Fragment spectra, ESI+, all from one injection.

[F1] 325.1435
251.106 ... 34 C17H15O2+ (C3H6O2 lost) | 251.070 ... 49 C16H11O3+ (C4H10O lost) | 233.081 ... 8 C13H13O4+ (C7H8 lost) | 233.060 ... 77 | 223.075 ... 100 C15H11O2+
205.064 ... 30 C15H9O+ | 195.080 ... 46 C14H11O+ | 179.086 ... 32 C14H11+ | 178.078 ... 8 | 177.070 ... 8 C14H9+
167.086 ... 41 C13H11+ | 164.805 ... 5 | 147.872 ... 4 | 129.070 ... 6 C10H9+ | 104.887 ... 5
91.054 ... 5 C7H7+ | 66.964 ... 4
Annotation: Composition C20H21O4+; not identified further. Confidence 0.99. Retention 6.4 min.

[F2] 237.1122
237.112 ... 93 C13H17O4+ precursor | 219.102 ... 22 C13H15O3+ (H2O lost) | 209.117 ... 95 C12H17O3+ (CO lost) | 195.102 ... 21 C11H15O3+ (C2H2O lost) | 191.107 ... 34 C12H15O2+ (CH2O2 lost)
181.122 ... 12 C11H17O2+ (C2O2 lost) | 181.049 ... 100 C9H9O4+ (C4H8 lost) | 163.111 ... 7 C11H15O+ (C2H2O3 lost) | 163.039 ... 22 C9H7O3+ (C4H10O lost) | 155.035 ... 5
153.055 ... 54 C8H9O3+ (C5H8O lost) | 149.096 ... 7 C10H13O+ (C3H4O3 lost) | 141.090 ... 5 C8H13O2+ (C5H4O2 lost) | 139.039 ... 9 C7H7O3+ (C6H10O lost) | 137.024 ... 5 C7H5O3+
135.044 ... 13 C8H7O2+ | 129.054 ... 8 C6H9O3+ | 125.060 ... 14 C7H9O2+ | 125.023 ... 16 C6H5O3+ | 111.081 ... 18 C7H11O+
111.044 ... 51 C6H7O2+ | 109.101 ... 4 C8H13+ | 96.933 ... 4 | 95.085 ... 4 C7H11+ | 83.049 ... 8 C5H7O+
81.070 ... 5 C6H9+ | 67.055 ... 6 C5H7+ | 57.070 ... 62 C4H9+
Annotation: Composition C13H17O4+; not identified further. Confidence 0.99. Retention 6.5 min.

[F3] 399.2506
299.162 ... 26 C12H28O6P+ | 199.073 ... 100 C6H16O5P+ | 194.935 ... 10 | 186.920 ... 6 | 175.154 ... 6
143.010 ... 18 C2H8O5P+ | 136.087 ... 7 | 134.927 ... 7 | 101.096 ... 65 C6H13O+ | 98.984 ... 15 H4O4P+
83.086 ... 37 C6H11+ | 80.983 ... 6 | 70.038 ... 5 | 64.978 ... 16 | 59.050 ... 12 C3H7O+
57.070 ... 85 C4H9+ | 55.055 ... 30 C4H7+
Annotation: Composition C18H40O7P+; not identified further. Class: Organic phosphoric acids and derivatives. Confidence 1.00. Retention 6.5 min.

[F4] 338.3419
338.342 ... 24 C22H44NO+ precursor | 330.360 ... 2 | 240.269 ... 100 C16H34N+ (C6H10O lost) | 237.754 ... 2
Annotation: Composition C22H44NO+; not identified further. Confidence 0.98. Retention 6.8 min.

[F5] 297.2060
297.205 ... 77 C17H29O4+ precursor | 237.184 ... 100 C15H25O2+ (C2H4O2 lost) | 234.095 ... 8 | 209.189 ... 7 C14H25O+ (C3H4O3 lost) | 167.107 ... 99 C10H15O2+
141.091 ... 37 C8H13O2+ | 123.079 ... 7 | 99.080 ... 18 C6H11O+ | 95.086 ... 9 C7H11+ | 83.085 ... 13 C6H11+
71.086 ... 31 C5H11+ | 55.055 ... 12 C4H7+
Annotation: Tentative composition C17H29O4+. Confidence 0.58. Retention 7.2 min.

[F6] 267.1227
267.123 ... 39 C14H19O5+ precursor | 161.081 ... 5 C7H13O4+ | 159.081 ... 6 C11H11O+ | 121.065 ... 4 | 107.049 ... 100 C7H7O+
101.060 ... 5 C5H9O2+ | 84.040 ... 3 | 83.049 ... 15 C5H7O+ | 71.050 ... 13 C4H7O+ | 55.055 ... 3
Annotation: Composition C14H19O5+; not identified further. Confidence 0.99. Retention 7.9 min.

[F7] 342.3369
342.337 ... 18 C21H44NO2+ precursor | 324.327 ... 13 C21H42NO+ (H2O lost) | 301.211 ... 10 | 246.235 ... 7 | 192.212 ... 6
76.076 ... 100 C3H10NO+ | 65.041 ... 6 | 58.066 ... 79 C3H8N+
Annotation: Ion C21H44NO2+, likely [M+H]+ of C21H43NO2; structure open. Class: Fatty Acyls. Confidence 0.97. Retention 8.3 min.
Chance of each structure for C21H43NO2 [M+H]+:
N-(2-hydroxypropyl)octadecanamide, CCCCCCCCCCCCCCCCCC(=O)NCC(C)O: 48%
none of these: 52%

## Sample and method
Source given for the study: environmental samples
MS platform: Q Exactive
Method: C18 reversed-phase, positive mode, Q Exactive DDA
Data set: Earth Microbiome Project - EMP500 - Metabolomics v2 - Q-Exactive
